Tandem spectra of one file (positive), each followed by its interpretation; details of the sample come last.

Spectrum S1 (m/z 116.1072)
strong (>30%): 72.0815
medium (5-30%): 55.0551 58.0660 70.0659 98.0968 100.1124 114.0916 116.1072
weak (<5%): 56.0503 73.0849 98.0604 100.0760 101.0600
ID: Composition C6H14NO+; not identified further. Retention 1131 s. Collision energy 30.
Peak formulas, by exact mass: m/z 116.1072 C6H14NO+ (precursor); m/z 98.0968 C6H12N+ (loss of H2O); m/z 72.0815 C4H10N+ (loss of C2H4O); m/z 70.0659 C4H8N+ (loss of C2H6O); m/z 58.0660 C3H8N+ (loss of C3H6O); m/z 55.0551 C4H7+ (loss of C2H7NO)

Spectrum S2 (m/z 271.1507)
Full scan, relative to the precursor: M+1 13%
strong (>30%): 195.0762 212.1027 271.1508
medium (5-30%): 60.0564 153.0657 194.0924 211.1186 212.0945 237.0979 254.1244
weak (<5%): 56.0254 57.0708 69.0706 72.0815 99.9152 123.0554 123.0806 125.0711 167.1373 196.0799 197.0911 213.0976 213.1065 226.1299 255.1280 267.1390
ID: C10H19N6O3+; most likely C10H18N6O3 as [M+H]+. No structure assigned. Likely class: Carboxylic acids and derivatives. Retention 1134 s. Collision energy 30.
Chance of each structure for C10H18N6O3 [M+H]+: N=C(N)NCCCC1NC(=O)C(CC(N)=O)NC1=O (in silico) 13%; not listed 87%
Peak formulas, by exact mass: m/z 271.1508 C10H19N6O3+ (precursor); m/z 254.1244 C10H16N5O3+ (loss of NH3); m/z 226.1299 C9H16N5O2+ (loss of CH3NO); m/z 212.1027 C9H14N3O3+ (loss of CH5N3); m/z 211.1186 C9H15N4O2+ (loss of CH4N2O); m/z 194.0924 C9H12N3O2+ (loss of CH7N3O); m/z 153.0657 C7H9N2O2+ (loss of C3H10N4O); m/z 123.0554 C6H7N2O+ (loss of C4H12N4O2); m/z 72.0815 C4H10N+ (loss of C6H9N5O3); m/z 69.0706 C5H9+

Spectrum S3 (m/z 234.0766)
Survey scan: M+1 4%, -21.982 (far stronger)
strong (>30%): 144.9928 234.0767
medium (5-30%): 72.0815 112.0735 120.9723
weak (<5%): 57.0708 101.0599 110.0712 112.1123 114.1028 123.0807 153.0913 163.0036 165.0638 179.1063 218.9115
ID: C7H17NNaO4S+; most likely C7H17NO4S as [M+Na]+. No structure assigned. Likely class: Organic sulfonic acids and derivatives. Retention 1135 s. Collision energy 30.
Chance of each structure for C7H17NO4S [M+Na]+: C[N+](C)(CCO)CCCS(=O)(=O)[O-] 40%; CCN(CCO)CCCS(=O)(=O)O (in silico) 4%; not listed 56%
Peak formulas, by exact mass: m/z 234.0767 C7H17NNaO4S+ (precursor); m/z 163.0036 C3H8NaO4S+ (loss of C4H9N); m/z 144.9928 C3H6NaO3S+ (loss of C4H11NO); m/z 112.0735 C4H11NNaO+ (loss of C3H6O3S); m/z 72.0815 C4H10N+ (loss of C3H7NaO4S)

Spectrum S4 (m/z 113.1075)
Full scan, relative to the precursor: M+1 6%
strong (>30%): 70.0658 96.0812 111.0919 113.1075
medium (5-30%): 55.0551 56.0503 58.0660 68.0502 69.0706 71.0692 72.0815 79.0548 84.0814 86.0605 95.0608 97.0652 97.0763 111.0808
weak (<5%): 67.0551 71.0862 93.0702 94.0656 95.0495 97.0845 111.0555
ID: Composition C6H13N2+; not identified further. Retention 1135 s. Collision energy 30.
Peak formulas, by exact mass: m/z 113.1075 C6H13N2+ (precursor); m/z 97.0763 C5H9N2+ (loss of CH4); m/z 96.0812 C6H10N+ (loss of NH3); m/z 84.0814 C5H10N+ (loss of CH3N); m/z 72.0815 C4H10N+ (loss of C2H3N); m/z 70.0658 C4H8N+ (loss of C2H5N); m/z 69.0706 C5H9+ (loss of CH4N2); m/z 68.0502 C4H6N+ (loss of C2H7N); m/z 58.0660 C3H8N+ (loss of C3H5N); m/z 56.0503 C3H6N+ (loss of C3H7N); m/z 55.0551 C4H7+ (loss of C2H6N2)

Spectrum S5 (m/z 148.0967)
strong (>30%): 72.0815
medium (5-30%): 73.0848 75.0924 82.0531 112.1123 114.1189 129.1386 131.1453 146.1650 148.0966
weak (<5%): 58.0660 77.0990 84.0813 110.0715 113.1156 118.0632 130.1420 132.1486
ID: Composition C6H14NO3+; not identified further. Likely class: Carboxylic acids and derivatives. Retention 1133 s. Collision energy 30.
Peak formulas, by exact mass: m/z 148.0966 C6H14NO3+ (precursor); m/z 72.0815 C4H10N+ (loss of C2H4O3)

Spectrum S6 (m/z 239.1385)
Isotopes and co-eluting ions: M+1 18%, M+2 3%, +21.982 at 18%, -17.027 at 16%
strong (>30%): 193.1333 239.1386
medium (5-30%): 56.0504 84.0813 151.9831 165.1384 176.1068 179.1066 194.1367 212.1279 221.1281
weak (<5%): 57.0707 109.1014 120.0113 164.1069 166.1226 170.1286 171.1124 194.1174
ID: Composition C12H19N2O3+; not identified further. Retention 1136 s. Collision energy 30.
Peak formulas, by exact mass: m/z 239.1386 C12H19N2O3+ (precursor); m/z 221.1281 C12H17N2O2+ (loss of H2O); m/z 212.1279 C11H18NO3+ (loss of HCN); m/z 193.1333 C11H17N2O+ (loss of CH2O2); m/z 179.1066 C11H15O2+ (loss of CH4N2O); m/z 176.1068 C11H14NO+ (loss of CH5NO2); m/z 165.1384 C10H17N2+ (loss of C2H2O3); m/z 84.0813 C5H10N+ (loss of C7H9NO3); m/z 56.0504 C3H6N+ (loss of C9H13NO3)

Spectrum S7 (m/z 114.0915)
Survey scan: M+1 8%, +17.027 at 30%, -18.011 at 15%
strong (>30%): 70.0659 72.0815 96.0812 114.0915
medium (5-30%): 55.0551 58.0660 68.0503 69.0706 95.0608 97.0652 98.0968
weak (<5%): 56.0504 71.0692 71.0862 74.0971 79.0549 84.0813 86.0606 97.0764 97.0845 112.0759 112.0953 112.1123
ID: Composition C6H12NO+; not identified further. Retention 1135 s. Collision energy 30.
Peak formulas, by exact mass: m/z 114.0915 C6H12NO+ (precursor); m/z 97.0652 C6H9O+ (loss of NH3); m/z 96.0812 C6H10N+ (loss of H2O); m/z 72.0815 C4H10N+ (loss of C2H2O); m/z 70.0659 C4H8N+ (loss of C2H4O); m/z 69.0706 C5H9+ (loss of CH3NO); m/z 68.0503 C4H6N+ (loss of C2H6O); m/z 58.0660 C3H8N+ (loss of C3H4O); m/z 55.0551 C4H7+ (loss of C2H5NO)

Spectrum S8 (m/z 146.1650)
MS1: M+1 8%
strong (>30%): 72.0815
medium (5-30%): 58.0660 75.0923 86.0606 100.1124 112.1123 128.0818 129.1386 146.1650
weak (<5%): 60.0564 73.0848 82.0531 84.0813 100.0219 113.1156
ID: C7H19N3, seen as [M+H]+. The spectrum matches spermidine, C(CCN)CNCCCN (MSI level 2). Class: Organic nitrogen compounds > Organonitrogen compounds. Retention 1132 s. Collision energy 30.
Peak formulas, by exact mass: m/z 146.1650 C7H20N3+ (precursor); m/z 129.1386 C7H17N2+ (loss of NH3); m/z 75.0923 C3H11N2+ (loss of C4H9N); m/z 72.0815 C4H10N+ (*CCCCN); m/z 58.0660 C3H8N+ (loss of C4H12N2)

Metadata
Source: Mus musculus gut microbiota
Acquired on: Thermo Q Exactive Orbitrap
Study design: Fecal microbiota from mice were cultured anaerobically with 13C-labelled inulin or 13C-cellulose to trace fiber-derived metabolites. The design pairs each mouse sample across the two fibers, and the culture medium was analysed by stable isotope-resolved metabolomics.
Dose: 4 g/L
Time: 24 h
Treatment: 13C-cellulose
Material: culture medium of fecal microbiota
Method: HILIC positive mode
Title: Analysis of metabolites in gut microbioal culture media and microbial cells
